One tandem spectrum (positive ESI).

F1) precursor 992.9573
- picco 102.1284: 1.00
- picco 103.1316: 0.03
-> Composition C63H126NO6+; not identified further. Class: Glycerolipids. RT = 1059 s

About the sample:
Organism or sample type: Homo sapiens
MS platform: Q-Exactive
Preparation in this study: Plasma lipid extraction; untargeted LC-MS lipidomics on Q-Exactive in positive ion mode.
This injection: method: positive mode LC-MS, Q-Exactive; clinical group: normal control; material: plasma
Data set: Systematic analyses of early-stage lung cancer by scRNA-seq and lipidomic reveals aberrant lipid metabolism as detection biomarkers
